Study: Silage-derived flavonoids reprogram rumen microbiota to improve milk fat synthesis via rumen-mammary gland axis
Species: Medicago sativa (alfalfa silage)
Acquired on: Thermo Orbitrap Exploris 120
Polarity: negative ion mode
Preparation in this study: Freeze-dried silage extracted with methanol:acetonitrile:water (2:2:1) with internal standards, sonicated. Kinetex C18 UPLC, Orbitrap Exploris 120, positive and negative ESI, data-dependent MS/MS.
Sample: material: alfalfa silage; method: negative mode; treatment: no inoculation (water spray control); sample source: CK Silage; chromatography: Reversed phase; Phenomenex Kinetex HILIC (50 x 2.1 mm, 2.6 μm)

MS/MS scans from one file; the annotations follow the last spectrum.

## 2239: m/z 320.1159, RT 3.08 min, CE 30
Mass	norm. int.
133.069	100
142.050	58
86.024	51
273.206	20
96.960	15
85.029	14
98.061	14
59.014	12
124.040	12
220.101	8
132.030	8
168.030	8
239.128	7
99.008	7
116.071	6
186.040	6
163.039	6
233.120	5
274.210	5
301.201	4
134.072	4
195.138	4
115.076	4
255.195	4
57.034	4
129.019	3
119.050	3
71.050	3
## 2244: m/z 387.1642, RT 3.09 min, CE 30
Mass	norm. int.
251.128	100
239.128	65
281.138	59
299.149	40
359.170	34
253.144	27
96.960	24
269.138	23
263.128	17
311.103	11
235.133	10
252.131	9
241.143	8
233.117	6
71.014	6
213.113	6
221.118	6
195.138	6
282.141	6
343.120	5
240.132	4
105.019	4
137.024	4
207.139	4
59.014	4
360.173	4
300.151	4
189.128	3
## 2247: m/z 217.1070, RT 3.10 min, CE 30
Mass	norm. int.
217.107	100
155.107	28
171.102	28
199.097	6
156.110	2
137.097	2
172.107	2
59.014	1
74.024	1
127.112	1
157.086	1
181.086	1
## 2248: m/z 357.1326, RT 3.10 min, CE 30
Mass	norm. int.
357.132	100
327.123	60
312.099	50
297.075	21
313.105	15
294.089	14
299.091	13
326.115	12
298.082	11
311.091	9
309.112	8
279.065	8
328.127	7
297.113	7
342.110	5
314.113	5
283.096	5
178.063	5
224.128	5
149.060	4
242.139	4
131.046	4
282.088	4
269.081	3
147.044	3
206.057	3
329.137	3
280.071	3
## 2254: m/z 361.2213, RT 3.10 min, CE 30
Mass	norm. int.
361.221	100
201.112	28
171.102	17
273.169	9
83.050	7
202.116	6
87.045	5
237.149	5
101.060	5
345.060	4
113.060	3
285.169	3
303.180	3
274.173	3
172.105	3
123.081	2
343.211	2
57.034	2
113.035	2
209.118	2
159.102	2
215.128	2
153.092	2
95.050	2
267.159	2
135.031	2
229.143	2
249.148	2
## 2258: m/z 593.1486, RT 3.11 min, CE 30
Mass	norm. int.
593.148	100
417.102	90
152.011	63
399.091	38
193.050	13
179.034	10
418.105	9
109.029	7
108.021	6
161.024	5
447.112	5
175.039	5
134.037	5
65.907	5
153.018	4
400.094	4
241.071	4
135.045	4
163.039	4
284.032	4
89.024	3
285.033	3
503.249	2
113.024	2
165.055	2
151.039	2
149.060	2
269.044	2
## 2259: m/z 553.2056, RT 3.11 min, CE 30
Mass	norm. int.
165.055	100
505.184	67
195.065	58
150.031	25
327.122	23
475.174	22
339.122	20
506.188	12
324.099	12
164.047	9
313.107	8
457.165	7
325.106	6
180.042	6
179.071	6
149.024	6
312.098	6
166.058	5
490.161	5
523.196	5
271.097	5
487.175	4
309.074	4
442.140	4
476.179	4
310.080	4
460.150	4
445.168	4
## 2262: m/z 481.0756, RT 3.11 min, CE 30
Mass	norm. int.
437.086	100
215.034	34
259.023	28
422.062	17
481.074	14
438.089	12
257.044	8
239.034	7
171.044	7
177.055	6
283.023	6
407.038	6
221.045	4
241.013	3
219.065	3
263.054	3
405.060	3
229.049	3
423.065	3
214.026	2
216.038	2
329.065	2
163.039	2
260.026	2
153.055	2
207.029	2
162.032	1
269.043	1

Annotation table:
2239 (320.1159): Best formula C13H23NO6S as [M-H]-; not identified further.
Peak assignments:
- 59.014 C2H3O2-
- 85.029 C4H5O2-
- 86.024 C3H4NO2-
- 96.960 HO4S-
- 98.061 C5H8NO-
- 99.008 C4H3O3-
- 116.071 C5H10NO2-
- 124.040 C6H6NO2-
- 132.030 C4H6NO4-
- 133.069 C6H13OS-
- 142.050 C6H8NO3-
- 163.039 C9H7O3-
- 168.030 C7H6NO4-
- 186.040 C7H8NO5-
- 195.138 C12H19O2-
- 220.101 C9H18NO3S-
- 233.120 C11H21O3S-
- 239.128 C13H19O4-
2244 (387.1642): Best ion formula, uncertain: C18H27O9-.
Peak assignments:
- 59.014 C2H3O2-
- 71.014 C3H3O2-
- 105.019 C3H5O4-
- 137.024 C7H5O3-
- 195.138 C12H19O2-
- 207.139 C13H19O2-
- 213.113 C11H17O4-
- 221.118 C13H17O3-
- 233.117 C14H17O3-
- 235.133 C14H19O3-
- 239.128 C13H19O4-
- 241.143 C13H21O4-
- 251.128 C14H19O4-
- 253.144 C14H21O4-
- 263.128 C15H19O4-
- 269.138 C14H21O5-
- 281.138 C15H21O5-
- 299.149 C15H23O6-
- 359.170 C17H27O8-
2247 (217.1070): Level 3: C10H18O5 | [M-H]- | 4-hydroxydecanedioic acid or isomer | O=C(O)CCCCCC(O)CCC(=O)O In shorthand, FA 10:1;O3.
Peak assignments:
- 137.097 C9H13O-
- 155.107 C9H15O2-
- 157.086 C8H13O3-
- 171.102 C9H15O3-
- 199.097 C10H15O4-
- 217.107 C10H17O5- precursor
2248 (357.1326): Ion formula C20H21O6-; adduct and structure open.
Peak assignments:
- 147.044 C9H7O2-
- 149.060 C9H9O2-
- 269.081 C16H13O4-
- 279.065 C17H11O4-
- 283.096 C17H15O4-
- 294.089 C18H14O4-•
- 297.075 C17H13O5-
- 297.113 C18H17O4-
- 299.091 C17H15O5-
- 309.112 C19H17O4-
- 311.091 C18H15O5-
- 312.099 C18H16O5-•
- 326.115 C19H18O5-•
- 327.123 C19H19O5-
- 329.137 C19H21O5-
- 357.132 C20H21O6- precursor
2254 (361.2213): Ion C18H33O7-, likely [M-H]- of C18H34O7; structure open.
Peak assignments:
- 57.034 C3H5O-
- 83.050 C5H7O-
- 87.045 C4H7O2-
- 95.050 C6H7O-
- 101.060 C5H9O2-
- 113.060 C6H9O2-
- 123.081 C8H11O-
- 153.092 C9H13O2-
- 159.102 C8H15O3-
- 171.102 C9H15O3-
- 201.112 C10H17O4-
- 215.128 C11H19O4-
- 229.143 C12H21O4-
- 249.148 C15H21O3-
- 267.159 C15H23O4-
- 273.169 C14H25O5-
- 285.169 C15H25O5-
- 303.180 C15H27O6-
- 343.211 C18H31O6-
- 361.221 C18H33O7- precursor
2258 (593.1486): Ion formula C27H29O15-; adduct and structure open. Class: Organooxygen compounds.
Peak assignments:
- 109.029 C6H5O2-
- 135.045 C8H7O2-
- 152.011 C7H4O4-•
- 161.024 C9H5O3-
- 175.039 C10H7O3-
- 179.034 C9H7O4-
- 193.050 C10H9O4-
- 241.071 C11H13O6-
- 399.091 C17H19O11-
- 417.102 C17H21O12-
- 447.112 C18H23O13-
- 593.148 C27H29O15- precursor
2259 (553.2056): Ion C30H33O10-, likely [M-H]- of C30H34O10; structure open.
Structure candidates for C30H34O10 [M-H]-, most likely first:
- COc1cc(C(O)C(CO)Oc2ccc(C3Oc4c(OC)cc(C=CCO)cc4C3CO)cc2OC)ccc1O: 0.38
- COc1cc(CC2(O)COC(c3cc4c(c(OC)c3)OC(CO)(c3ccc(O)c(OC)c3)C4)C2CO)ccc1O: 0.04
- Lappaol E, COc1cc(CC2C(=O)OCC2Cc2ccc(OC(CO)C(O)c3ccc(O)c(OC)c3)c(OC)c2)ccc1O: 0.04
- not listed: 0.54
Peak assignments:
- 149.024 C8H5O3-
- 150.031 C8H6O3-•
- 165.055 C9H9O3-
- 179.071 C10H11O3-
- 195.065 C10H11O4-
- 271.097 C16H15O4-
- 313.107 C18H17O5-
- 324.099 C19H16O5-•
- 325.106 C19H17O5-
- 327.122 C19H19O5-
- 339.122 C20H19O5-
- 457.165 C28H25O6-
- 475.174 C28H27O7-
- 487.175 C29H27O7-
- 505.184 C29H29O8-
- 523.196 C29H31O9-
2262 (481.0756): Ion C24H17O11-, likely [M-H]- of C24H18O11; structure open.
Peak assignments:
- 171.044 C11H7O2-
- 177.055 C10H9O3-
- 215.034 C12H7O4-
- 257.044 C14H9O5-
- 259.023 C13H7O6-
- 407.038 C21H11O9-
- 422.062 C22H14O9-•
- 437.086 C23H17O9-
- 481.074 C24H17O11- precursor
